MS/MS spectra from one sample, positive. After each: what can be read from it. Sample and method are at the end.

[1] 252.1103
moz:100.1133 RelativeIntensity:29
moz:118.0656 RelativeIntensity:25
moz:119.0369 RelativeIntensity:36
moz:128.0766 RelativeIntensity:25
moz:134.0615 RelativeIntensity:45 assignment:C8H8NO+
moz:136.0625 RelativeIntensity:1000 assignment:C5H6N5+
moz:137.0467 RelativeIntensity:667 assignment:C5H5N4O+
moz:138.0511 RelativeIntensity:57
moz:149.0744 RelativeIntensity:36
moz:150.0586 RelativeIntensity:61
moz:151.0612 RelativeIntensity:26
moz:152.0730 RelativeIntensity:76
moz:160.0544 RelativeIntensity:25
moz:163.0565 RelativeIntensity:28
moz:167.0735 RelativeIntensity:32
moz:176.0903 RelativeIntensity:29
moz:181.0980 RelativeIntensity:25
moz:191.1175 RelativeIntensity:26
moz:194.0863 RelativeIntensity:27
moz:214.1441 RelativeIntensity:38
moz:232.1542 RelativeIntensity:115
moz:233.1580 RelativeIntensity:34
Assignment: Ion C10H14N5O3+, likely [M+H]+ of C10H13N5O3; structure open. Confidence 0.97. Observed at 0.4 min.
Possible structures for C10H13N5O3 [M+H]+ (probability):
- cordycepin, Nc1ncnc2c1ncn2C1OC(CO)CC1O 30%
- 5'-deoxyadenosine, CC1OC(n2cnc3c(N)ncnc32)C(O)C1O 7%
- Deoxyadenosine, Nc1ncnc2c1ncn2C1CC(O)C(CO)O1 5%
- other 58%

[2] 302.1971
moz:83.0505 RelativeIntensity:130 assignment:C5H7O+
moz:84.0818 RelativeIntensity:477 assignment:C5H10N+
moz:93.0709 RelativeIntensity:172 assignment:C7H9+
moz:100.0759 RelativeIntensity:815 assignment:C5H10NO+
moz:101.0606 RelativeIntensity:339 assignment:C5H9O2+
moz:107.0504 RelativeIntensity:130 assignment:C7H7O+
moz:109.0641 RelativeIntensity:122
moz:112.0761 RelativeIntensity:1000 assignment:C6H10NO+
moz:131.0856 RelativeIntensity:139 assignment:C10H11+
moz:137.0604 RelativeIntensity:142 assignment:C8H9O2+
moz:138.1302 RelativeIntensity:114
moz:139.1140 RelativeIntensity:130
moz:140.0715 RelativeIntensity:498 assignment:C7H10NO2+
moz:148.1125 RelativeIntensity:150 assignment:C10H14N+
moz:149.0988 RelativeIntensity:202
moz:166.1214 RelativeIntensity:322
moz:168.1061 RelativeIntensity:156
moz:184.1343 RelativeIntensity:595 assignment:C10H18NO2+
moz:238.1799 RelativeIntensity:579
moz:266.1758 RelativeIntensity:862 assignment:C15H24NO3+
moz:284.1842 RelativeIntensity:139
moz:302.1971 RelativeIntensity:679 assignment:precursor
Assignment: Ion formula C15H28NO5+; adduct and structure open. Confidence 0.92. Observed at 3.0 min.

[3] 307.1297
moz:93.0704 RelativeIntensity:185 assignment:C7H9+
moz:95.0856 RelativeIntensity:136 assignment:C7H11+
moz:168.0650 RelativeIntensity:124
moz:178.0883 RelativeIntensity:556 assignment:C10H12NO2+
moz:188.0730 RelativeIntensity:166
moz:201.1004 RelativeIntensity:102
moz:202.0860 RelativeIntensity:157
moz:205.0960 RelativeIntensity:287
moz:206.0809 RelativeIntensity:118
moz:216.1046 RelativeIntensity:136
moz:219.1135 RelativeIntensity:163 assignment:C12H15N2O2+
moz:220.0945 RelativeIntensity:106
moz:229.0983 RelativeIntensity:285 assignment:C13H13N2O2+
moz:230.0836 RelativeIntensity:141 assignment:C13H12NO3+
moz:244.0966 RelativeIntensity:155
moz:247.1057 RelativeIntensity:375
moz:262.1111 RelativeIntensity:114
moz:265.1180 RelativeIntensity:452
moz:271.1101 RelativeIntensity:121 assignment:C15H15N2O3+
moz:289.1187 RelativeIntensity:597 assignment:C15H17N2O4+
moz:290.1246 RelativeIntensity:114
moz:307.1305 RelativeIntensity:1000 assignment:precursor
Assignment: Ion formula C15H19N2O5+; adduct and structure open. Confidence 0.98. Observed at 3.1 min.

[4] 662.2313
moz:249.0922 RelativeIntensity:33
moz:253.0871 RelativeIntensity:27
moz:267.1026 RelativeIntensity:223 assignment:C17H15O3+
moz:268.1058 RelativeIntensity:42
moz:277.0872 RelativeIntensity:21
moz:285.1127 RelativeIntensity:30
moz:295.0974 RelativeIntensity:1000 assignment:C18H15O4+
moz:296.1006 RelativeIntensity:191
moz:297.1036 RelativeIntensity:27
moz:313.1076 RelativeIntensity:106 assignment:C18H17O5+
moz:314.1103 RelativeIntensity:21
Assignment: Level 4: C28H36O17 | [M+NH4]+. Observed at 3.7 min.

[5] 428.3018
moz:98.0977 RelativeIntensity:122 assignment:C6H12N+
moz:101.0595 RelativeIntensity:114 assignment:C5H9O2+
moz:114.0937 RelativeIntensity:83
moz:118.0864 RelativeIntensity:825 assignment:C5H12NO2+
moz:121.1014 RelativeIntensity:83 assignment:C9H13+
moz:126.0918 RelativeIntensity:281 assignment:C7H12NO+
moz:130.0652 RelativeIntensity:106 assignment:C9H8N+
moz:144.1024 RelativeIntensity:743 assignment:C7H14NO2+
moz:145.1037 RelativeIntensity:116
moz:159.0918 RelativeIntensity:123
moz:171.1525 RelativeIntensity:96
moz:186.1496 RelativeIntensity:116 assignment:C10H20NO2+
moz:242.1754 RelativeIntensity:349 assignment:C13H24NO3+
moz:258.1611 RelativeIntensity:85
moz:298.2388 RelativeIntensity:1000 assignment:C17H32NO3+
moz:299.2401 RelativeIntensity:141
moz:356.2411 RelativeIntensity:106
moz:390.2668 RelativeIntensity:149
moz:410.2875 RelativeIntensity:95
moz:411.3218 RelativeIntensity:587
moz:412.3265 RelativeIntensity:191
moz:428.3019 RelativeIntensity:158 assignment:precursor
Assignment: Best ion formula, uncertain: C23H42NO6+. Confidence 0.77. Observed at 4.3 min.

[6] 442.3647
moz:84.0807 RelativeIntensity:24
moz:109.1018 RelativeIntensity:35
moz:112.1110 RelativeIntensity:24
moz:128.1076 RelativeIntensity:106 assignment:C7H14NO+
moz:142.1230 RelativeIntensity:24
moz:145.0993 RelativeIntensity:28
moz:157.1350 RelativeIntensity:77 assignment:C8H17N2O+
moz:185.1660 RelativeIntensity:46 assignment:C10H21N2O+
moz:202.1915 RelativeIntensity:58
moz:223.1711 RelativeIntensity:43 assignment:C14H23O2+
moz:280.2264 RelativeIntensity:62 assignment:C12H30N3O4+
moz:284.2237 RelativeIntensity:222 assignment:C16H30NO3+
moz:285.2271 RelativeIntensity:34
moz:298.2393 RelativeIntensity:1000 assignment:C17H32NO3+
moz:299.1019 RelativeIntensity:39
moz:299.2423 RelativeIntensity:204
moz:369.3127 RelativeIntensity:27
moz:424.3499 RelativeIntensity:57
moz:425.3379 RelativeIntensity:693 assignment:C24H45N2O4+
moz:426.3411 RelativeIntensity:187
moz:427.3425 RelativeIntensity:33
moz:442.3642 RelativeIntensity:619 assignment:precursor
Assignment: Ion C24H48N3O4+, likely [M+H]+ of C24H47N3O4; structure open. Class: Fatty Acyls. Confidence 0.84. Observed at 4.5 min.

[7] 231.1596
moz:69.0712 RelativeIntensity:271 assignment:C5H9+
moz:79.0548 RelativeIntensity:286 assignment:C6H7+
moz:81.0712 RelativeIntensity:486 assignment:C6H9+
moz:83.0875 RelativeIntensity:581
moz:91.0553 RelativeIntensity:208 assignment:C7H7+
moz:93.0704 RelativeIntensity:615 assignment:C7H9+
moz:95.0865 RelativeIntensity:267 assignment:C7H11+
moz:97.0648 RelativeIntensity:391 assignment:C6H9O+
moz:97.1020 RelativeIntensity:195 assignment:C7H13+
moz:105.0707 RelativeIntensity:215 assignment:C8H9+
moz:107.0855 RelativeIntensity:563 assignment:C8H11+
moz:109.1012 RelativeIntensity:276 assignment:C8H13+
moz:111.0817 RelativeIntensity:352 assignment:C7H11O+
moz:121.1003 RelativeIntensity:243
moz:123.1160 RelativeIntensity:134
moz:125.0960 RelativeIntensity:321 assignment:C8H13O+
moz:131.0865 RelativeIntensity:262 assignment:C10H11+
moz:135.1171 RelativeIntensity:154 assignment:C10H15+
moz:149.1331 RelativeIntensity:1000 assignment:C11H17+
moz:150.1355 RelativeIntensity:177
moz:159.1169 RelativeIntensity:155
moz:167.1449 RelativeIntensity:141 assignment:C11H19O+
Assignment: Ion C12H23O4+, likely [M+H]+ of C12H22O4; structure open. Class: Fatty Acyls. Confidence 0.94. Observed at 4.8 min.

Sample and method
Organism or sample type: Ceratotherium simum simum
MS platform: maXis
Preparation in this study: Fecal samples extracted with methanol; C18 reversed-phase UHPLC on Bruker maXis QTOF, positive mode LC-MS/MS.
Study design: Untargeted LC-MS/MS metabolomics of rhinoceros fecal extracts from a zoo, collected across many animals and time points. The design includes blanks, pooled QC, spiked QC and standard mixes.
Sample: material: feces; method: C18 UHPLC, Bruker maXis QTOF, positive mode; extract: methanol
Data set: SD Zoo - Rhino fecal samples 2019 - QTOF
